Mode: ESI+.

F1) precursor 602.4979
**LARGE [> 25 %]** 55.0544 [C4H7+],67.0542 [C5H7+],69.0698 [C5H9+],81.0698 [C6H9+],83.0853 [C6H11+],93.0698 [C7H9+],95.0854 [C7H11+],109.1011 [C8H13+],121.1012 [C9H13+],279.2314 [C18H31O2+],297.2419 [C18H33O3+],567.4612 [C34H63O6+]
**SMALL [≤ 25 %]** 123.1166 [C9H15+],261.2208 [C18H29O+]
ID: C34H68NO7+; most likely C34H64O7 as [M+NH4]+. No structure assigned. It comes off at 459 s.

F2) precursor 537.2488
**LARGE [> 25 %]** 537.2485 [C32H33N4O4+ (precursor)]
**SMALL [≤ 25 %]** 71.0493 [C4H7O+],91.0678,145.0856 [C7H13O3+],390.1803 [C23H24N3O3+],403.1912,404.1991,405.2066 [C27H25N4+],417.2070,419.2216,433.2366,463.2127 [C29H27N4O2+],477.2270 [C30H29N4O2+],478.2353
ID: C32H33N4O4+; most likely C32H32N4O4 as [M+H]+. No structure assigned. It comes off at 459 s.
Possible structures for C32H32N4O4 [M+H]+ (probability): 26% C=Cc1c(C)c2cc3cc(C)c(cc4nc(cc5nc(cc1[nH]2)C(C)=C5CCC(=O)O)C(CCC(=O)O)=C4C)[nH]3; 12% CCC1=C(C)C2=CC3=NC(=CC4=NC(=CC5=NC(=CC1=N2)C(C)=C5)C(C)=C4CCC(=O)O)C(CCC(=O)O)=C3C; 3% C=Cc1c(C)c2cc3nc(cc4[nH]c(cc5nc(cc1[nH]2)C(C)=C5CC)c(C)c4C(=O)O)C(CCC(=O)O)=C3C; 59% none of these

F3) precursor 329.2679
**LARGE [> 25 %]** 55.0544 [C4H7+],67.0542 [C5H7+],69.0699 [C5H9+],81.0698 [C6H9+],93.0698 [C7H9+],95.0854 [C7H11+],109.1011 [C8H13+],261.2212 [C18H29O+],279.2315 [C18H31O2+]
**SMALL [≤ 25 %]** 79.0541 [C6H7+],107.0853 [C8H11+],121.1012 [C9H13+],123.1167 [C9H15+],135.1166 [C10H15+]
ID: C19H37O4+; most likely C19H36O4 as [M+H]+. No structure assigned. It comes off at 459 s.

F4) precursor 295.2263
**LARGE [> 25 %]** 55.0544 [C4H7+],67.0542 [C5H7+],69.0699 [C5H9+],79.0541 [C6H7+],81.0334 [C5H5O+],81.0698 [C6H9+],93.0698 [C7H9+],95.0491 [C6H7O+],151.1116 [C10H15O+],277.2156 [C18H29O2+]
**SMALL [≤ 25 %]** 83.0491 [C5H7O+],95.0854 [C7H11+],105.0700 [C8H9+],107.0855 [C8H11+]
ID: Composition C18H31O3+; not identified further. It comes off at 460 s.

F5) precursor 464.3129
**LARGE [> 25 %]** 292.2995 [C20H38N+],310.3102 [C20H40NO+],446.3009 [C23H45NO5P+],464.3120 [C23H47NO6P+ (precursor)]
**SMALL [≤ 25 %]** 55.0544,56.0496,57.0699,67.0542,69.0698,70.0649 [C4H8N+],81.0698 [C6H9+],84.0807 [C5H10N+],95.0854 [C7H11+],155.0104 [C3H8O5P+]
ID: [M+H]+ of C23H46NO6P. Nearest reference: LPE O-18:2; the fit is partial. It comes off at 460 s.

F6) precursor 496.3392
**LARGE [> 25 %]** 86.0963 [C5H12N+],98.9841 [H4O4P+],104.1069 [C5H14NO+],124.9997 [C2H6O4P+],155.0102 [C3H8O5P+],184.0731 [C5H15NO4P+],496.3373 [C24H51NO7P+ (precursor)]
**SMALL [≤ 25 %]** 57.0337 [C3H5O+],60.0809 [C3H10N+],81.0698 [C6H9+],95.0856 [C7H11+],173.0207 [C3H10O6P+],229.0462 [C6H14O7P+],478.3328
ID: LPC 16:0, C24H50NO7P, [M+H]+; lysophosphatidylcholine by its class-specific fragments. It comes off at 460 s.

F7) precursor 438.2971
**LARGE [> 25 %]** 84.0806 [C5H10N+],266.2838 [C18H36N+],284.2936 [C18H38NO+],420.2868 [C21H43NO5P+],438.2961 [C21H45NO6P+ (precursor)]
**SMALL [≤ 25 %]** 55.0544,57.0700,67.0542,69.0698,81.0697 [C6H9+],83.0854 [C6H11+],112.9999,155.0096 [C3H8O5P+],364.2589 [C18H39NO4P+]
ID: Tentative: LPE O-16:1 (C21H44NO6P, [M+H]+). It comes off at 460 s.

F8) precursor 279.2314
**LARGE [> 25 %]** 67.0542 [C5H7+],81.0697 [C6H9+],93.0697 [C7H9+],95.0854 [C7H11+],109.1010 [C8H13+],149.0232,279.2313 [C18H31O2+ (precursor)]
**SMALL [≤ 25 %]** 55.0544 [C4H7+],69.0698 [C5H9+],79.0541 [C6H7+],121.1012 [C9H13+],123.1165 [C9H15+],135.1167 [C10H15+],261.2213 [C18H29O+]
ID: Composition C18H31O2+; not identified further. Class: Fatty Acyls. Possibly formed in the source. It comes off at 461 s.

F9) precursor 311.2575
**LARGE [> 25 %]** 67.0542 [C5H7+],81.0698 [C6H9+],93.0698 [C7H9+],95.0854 [C7H11+],109.1011 [C8H13+],279.2314 [C18H31O2+]
**SMALL [≤ 25 %]** 55.0544 [C4H7+],69.0699 [C5H9+],79.0540 [C6H7+],83.0855 [C6H11+],107.0855 [C8H11+],121.1009 [C9H13+],123.1168 [C9H15+],261.2212 [C18H29O+]
ID: Composition C19H35O3+; not identified further. It comes off at 461 s.

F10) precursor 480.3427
**LARGE [> 25 %]** 86.0963 [C5H12N+],104.1069 [C5H14NO+],124.9998 [C2H6O4P+],184.0732 [C5H15NO4P+],480.3442 [C24H51NO6P+ (precursor)]
**SMALL [≤ 25 %]** 55.0544 [C4H7+],58.0653 [C3H8N+],60.0808 [C3H10N+],69.0699 [C5H9+],71.0731,98.9843 [H4O4P+],181.0263 [C5H10O5P+],240.0999 [C8H19NO5P+],339.2889 [C21H39O3+]
ID: Composition C24H51NO6P+; not identified further. It comes off at 461 s.

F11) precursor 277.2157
**LARGE [> 25 %]** 67.0543 [C5H7+],69.0698 [C5H9+],79.0541 [C6H7+],81.0334 [C5H5O+],81.0698 [C6H9+],93.0698 [C7H9+],277.2158 [C18H29O2+ (precursor)]
**SMALL [≤ 25 %]** 55.0545 [C4H7+],95.0490 [C6H7O+],95.0854 [C7H11+],105.0701 [C8H9+],107.0856 [C8H11+],135.1167 [C10H15+],151.1115 [C10H15O+]
ID: Composition C18H29O2+; not identified further. It comes off at 462 s.

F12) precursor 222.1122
**LARGE [> 25 %]** 58.0653 [C3H8N+],119.0489 [C8H7O+],135.0439 [C8H7O2+],178.1222 [C11H16NO+],222.1120 [C12H16NO3+ (precursor)]
**SMALL [≤ 25 %]** 59.0731,60.0811 [C3H10N+],91.0662,107.0489 [C7H7O+],111.9681,118.0409 [C8H6O+•],157.9739,163.0387 [C9H7O3+],181.0253
ID: Composition C12H16NO3+; not identified further. It comes off at 462 s.

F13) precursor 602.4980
**LARGE [> 25 %]** 55.0544 [C4H7+],67.0542 [C5H7+],69.0699 [C5H9+],81.0698 [C6H9+],83.0854 [C6H11+],93.0697 [C7H9+],95.0854 [C7H11+],109.1011 [C8H13+],121.1010 [C9H13+],279.2314 [C18H31O2+],297.2419 [C18H33O3+],567.4606 [C34H63O6+]
**SMALL [≤ 25 %]** 123.1166 [C9H15+],261.2209 [C18H29O+]
ID: Composition C34H68NO7+; not identified further. It comes off at 463 s.

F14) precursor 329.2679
**LARGE [> 25 %]** 55.0544 [C4H7+],67.0542 [C5H7+],69.0698 [C5H9+],81.0698 [C6H9+],95.0854 [C7H11+],109.1011 [C8H13+],261.2209 [C18H29O+],279.2314 [C18H31O2+]
**SMALL [≤ 25 %]** 79.0541 [C6H7+],83.0854 [C6H11+],93.0698 [C7H9+],107.0854 [C8H11+],121.1010 [C9H13+],123.1167 [C9H15+]
ID: C19H37O4+; most likely C19H36O4 as [M+H]+. No structure assigned. It comes off at 463 s.

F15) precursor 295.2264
**LARGE [> 25 %]** 67.0542 [C5H7+],69.0699 [C5H9+],79.0540 [C6H7+],81.0334 [C5H5O+],81.0697 [C6H9+],93.0698 [C7H9+],95.0490 [C6H7O+],151.1115 [C10H15O+],277.2157 [C18H29O2+]
**SMALL [≤ 25 %]** 55.0544 [C4H7+],95.0854 [C7H11+],105.0697 [C8H9+],107.0855 [C8H11+],133.1009 [C10H13+]
ID: Composition C18H31O3+; not identified further. It comes off at 463 s.

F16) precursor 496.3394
**LARGE [> 25 %]** 86.0963 [C5H12N+],98.9840 [H4O4P+],104.1069 [C5H14NO+],124.9996 [C2H6O4P+],155.0102 [C3H8O5P+],184.0732 [C5H15NO4P+],496.3380 [C24H51NO7P+ (precursor)]
**SMALL [≤ 25 %]** 57.0700 [C4H9+],60.0809 [C3H10N+],67.0542 [C5H7+],81.0698 [C6H9+],95.0856 [C7H11+],173.0207 [C3H10O6P+],229.0469 [C6H14O7P+]
ID: Fragments are those of a lysophosphatidylcholine. Mass fits LPC 16:0, C24H50NO7P, as [M+H]+. The spectrum gives chain length, not branching or attachment site. It comes off at 464 s.

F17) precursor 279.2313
**LARGE [> 25 %]** 67.0542 [C5H7+],69.0698 [C5H9+],79.0541 [C6H7+],81.0698 [C6H9+],93.0698 [C7H9+],95.0854 [C7H11+],109.1011 [C8H13+],121.1009 [C9H13+],149.0232,279.2313 [C18H31O2+ (precursor)]
**SMALL [≤ 25 %]** 55.0544 [C4H7+],107.0853 [C8H11+],123.1167 [C9H15+],261.2208 [C18H29O+]
ID: Composition C18H31O2+; not identified further. Class: Fatty Acyls. Possibly formed in the source. It comes off at 465 s.

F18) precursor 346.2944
**LARGE [> 25 %]** 67.0542 [C5H7+],69.0700 [C5H9+],81.0698 [C6H9+],93.0696 [C7H9+],95.0854 [C7H11+],109.1013 [C8H13+],123.1163 [C9H15+],279.2313 [C18H31O2+]
**SMALL [≤ 25 %]** 79.0541 [C6H7+],121.1011 [C9H13+],135.1163 [C10H15+],173.1172 [C9H17O3+],187.1330 [C10H19O3+],261.2210 [C18H29O+]
ID: C19H40NO4+; most likely C19H36O4 as [M+NH4]+. No structure assigned. It comes off at 465 s.

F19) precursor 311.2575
**LARGE [> 25 %]** 67.0543 [C5H7+],69.0699 [C5H9+],81.0698 [C6H9+],95.0854 [C7H11+],109.1011 [C8H13+],279.2315 [C18H31O2+]
**SMALL [≤ 25 %]** 55.0544 [C4H7+],71.0491 [C4H7O+],79.0542 [C6H7+],83.0854 [C6H11+],93.0699 [C7H9+],121.1011 [C9H13+],123.1167 [C9H15+],261.2213 [C18H29O+]
ID: Composition C19H35O3+; not identified further. Class: Fatty Acyls. It comes off at 465 s.

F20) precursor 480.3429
**LARGE [> 25 %]** 86.0963 [C5H12N+],104.1069 [C5H14NO+],124.9998 [C2H6O4P+],184.0733 [C5H15NO4P+],480.3441 [C24H51NO6P+ (precursor)]
**SMALL [≤ 25 %]** 55.0543 [C4H7+],60.0809 [C3H10N+],71.0729,81.0698 [C6H9+],98.9841 [H4O4P+],181.0263 [C5H10O5P+],240.0990 [C8H19NO5P+],307.2809,339.2884 [C21H39O3+]
ID: Composition C24H51NO6P+; not identified further. Class: Glycerophospholipids. It comes off at 465 s.

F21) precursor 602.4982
**LARGE [> 25 %]** 55.0544 [C4H7+],67.0542 [C5H7+],69.0698 [C5H9+],81.0698 [C6H9+],93.0698 [C7H9+],95.0854 [C7H11+],109.1009 [C8H13+],121.1010 [C9H13+],279.2314 [C18H31O2+],297.2419 [C18H33O3+],567.4592 [C34H63O6+]
**SMALL [≤ 25 %]** 83.0854 [C6H11+],107.0854 [C8H11+],135.1166 [C10H15+]
ID: Composition C34H68NO7+; not identified further. It comes off at 466 s.

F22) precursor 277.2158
**LARGE [> 25 %]** 67.0542 [C5H7+],69.0698 [C5H9+],79.0542 [C6H7+],81.0335 [C5H5O+],81.0698 [C6H9+],93.0698 [C7H9+],107.0855 [C8H11+],277.2160 [C18H29O2+ (precursor)]
**SMALL [≤ 25 %]** 55.0544 [C4H7+],95.0489 [C6H7O+],95.0857 [C7H11+],121.1013 [C9H13+],135.1165 [C10H15+],151.1119 [C10H15O+]
ID: Composition C18H29O2+; not identified further. Possibly formed in the source. It comes off at 466 s.

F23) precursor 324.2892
**LARGE [> 25 %]** 62.0601 [C2H8NO+]
**SMALL [≤ 25 %]** 55.0544 [C4H7+],67.0542 [C5H7+],69.0698 [C5H9+],79.0541,81.0698 [C6H9+],93.0697,95.0854 [C7H11+],307.2626,324.2892 [C20H38NO2+ (precursor)]
ID: [M+H]+ of NAE 18:2, C20H37NO2. It comes off at 467 s.

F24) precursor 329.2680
**LARGE [> 25 %]** 67.0543 [C5H7+],69.0699 [C5H9+],81.0698 [C6H9+],93.0698 [C7H9+],95.0855 [C7H11+],109.1012 [C8H13+],261.2210 [C18H29O+],279.2315 [C18H31O2+]
**SMALL [≤ 25 %]** 55.0544 [C4H7+],79.0542 [C6H7+],107.0856 [C8H11+],121.1010 [C9H13+],123.1167 [C9H15+],135.1168 [C10H15+]
ID: C19H37O4+; most likely C19H36O4 as [M+H]+. No structure assigned. It comes off at 467 s.

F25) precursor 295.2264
**LARGE [> 25 %]** 67.0543 [C5H7+],69.0699 [C5H9+],79.0541 [C6H7+],81.0334 [C5H5O+],81.0698 [C6H9+],93.0698 [C7H9+],95.0490 [C6H7O+],151.1118 [C10H15O+],277.2156 [C18H29O2+]
**SMALL [≤ 25 %]** 55.0545 [C4H7+],83.0489 [C5H7O+],95.0854 [C7H11+],107.0854 [C8H11+],109.1014 [C8H13+]
ID: Composition C18H31O3+; not identified further. Possibly formed in the source. It comes off at 467 s.

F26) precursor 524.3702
**LARGE [> 25 %]** 86.0963 [C5H12N+],184.0732 [C5H15NO4P+]
**SMALL [≤ 25 %]** 60.0810 [C3H10N+],104.1070 [C5H14NO+],124.9998 [C2H6O4P+],524.3740 [C26H55NO7P+ (precursor)]
ID: Fragments are those of a lysophosphatidylcholine. Mass fits LPC 18:0, C26H54NO7P, as [M+H]+. The spectrum gives chain length, not branching or attachment site. It comes off at 467 s.

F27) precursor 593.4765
**LARGE [> 25 %]** 67.0542 [C5H7+],79.0541 [C6H7+],81.0698 [C6H9+],93.0697 [C7H9+],95.0854 [C7H11+],109.1012 [C8H13+],279.2315 [C18H31O2+],593.4767 [C36H65O6+ (precursor)]
**SMALL [≤ 25 %]** 55.0545 [C4H7+],69.0698 [C5H9+],107.0855 [C8H11+],121.1009 [C9H13+],123.1168 [C9H15+],261.2204 [C18H29O+]
ID: Composition C36H65O6+; not identified further. It comes off at 467 s.

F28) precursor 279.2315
**LARGE [> 25 %]** 67.0542 [C5H7+],69.0698 [C5H9+],79.0541 [C6H7+],81.0698 [C6H9+],93.0697 [C7H9+],95.0854 [C7H11+],109.1011 [C8H13+],149.0231,261.2209 [C18H29O+],279.2314 [C18H31O2+ (precursor)]
**SMALL [≤ 25 %]** 55.0544 [C4H7+],107.0854 [C8H11+],121.1010 [C9H13+],135.1165 [C10H15+]
ID: Composition C18H31O2+; not identified further. Possibly formed in the source. It comes off at 468 s.

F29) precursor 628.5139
**LARGE [> 25 %]** 67.0542 [C5H7+],81.0698 [C6H9+],93.0699 [C7H9+],95.0854 [C7H11+],109.1011 [C8H13+],279.2314 [C18H31O2+],297.2420 [C18H33O3+],593.4761 [C36H65O6+]
**SMALL [≤ 25 %]** 55.0544 [C4H7+],69.0698 [C5H9+],79.0541 [C6H7+],121.1012 [C9H13+],123.1167 [C9H15+],261.2210 [C18H29O+]
ID: C36H70NO7+; most likely C36H66O7 as [M+NH4]+. No structure assigned. It comes off at 468 s.

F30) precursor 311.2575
**LARGE [> 25 %]** 67.0542 [C5H7+],69.0699 [C5H9+],81.0698 [C6H9+],95.0854 [C7H11+],109.1011 [C8H13+],279.2316 [C18H31O2+]
**SMALL [≤ 25 %]** 55.0544 [C4H7+],71.0490 [C4H7O+],79.0541 [C6H7+],83.0854 [C6H11+],93.0697 [C7H9+],107.0853 [C8H11+],121.1011 [C9H13+],123.1165 [C9H15+]
ID: Composition C19H35O3+; not identified further. It comes off at 469 s.

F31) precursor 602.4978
**LARGE [> 25 %]** 55.0544 [C4H7+],67.0542 [C5H7+],69.0698 [C5H9+],81.0697 [C6H9+],83.0855 [C6H11+],93.0697 [C7H9+],95.0854 [C7H11+],109.1011 [C8H13+],121.1010 [C9H13+],123.1168 [C9H15+],261.2207 [C18H29O+],279.2314 [C18H31O2+],297.2419 [C18H33O3+],567.4610 [C34H63O6+]
ID: Composition C34H68NO7+; not identified further. It comes off at 469 s.

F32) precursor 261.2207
**LARGE [> 25 %]** 79.0540 [C6H7+],81.0697 [C6H9+],93.0699 [C7H9+],121.1009 [C9H13+],243.2100 [C18H27+],261.2206 [C18H29O+ (precursor)]
**SMALL [≤ 25 %]** 67.0542 [C5H7+],95.0855 [C7H11+],105.0698 [C8H9+],107.0849 [C8H11+],131.0852 [C10H11+],133.1011 [C10H13+],135.1167 [C10H15+],147.1166 [C11H15+]
ID: Composition C18H29O+; not identified further. It comes off at 470 s.

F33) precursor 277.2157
**LARGE [> 25 %]** 55.0544 [C4H7+],67.0542 [C5H7+],79.0541 [C6H7+],81.0334 [C5H5O+],81.0698 [C6H9+],93.0697 [C7H9+],107.0854 [C8H11+],277.2155 [C18H29O2+ (precursor)]
**SMALL [≤ 25 %]** 69.0698 [C5H9+],95.0490 [C6H7O+],95.0853 [C7H11+],105.0696 [C8H9+],121.1010 [C9H13+],151.1118 [C10H15O+]
ID: Composition C18H29O2+; not identified further. Possibly formed in the source. It comes off at 470 s.

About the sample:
Species: Mus musculus
Acquired on: Q Exactive
Material: feces
Extract: 70% methanol
Genotype: heterozygous Baat knockout
Title: BAAT knockout mouse metabolome
Tags: Mouse, bile acid, BAAT
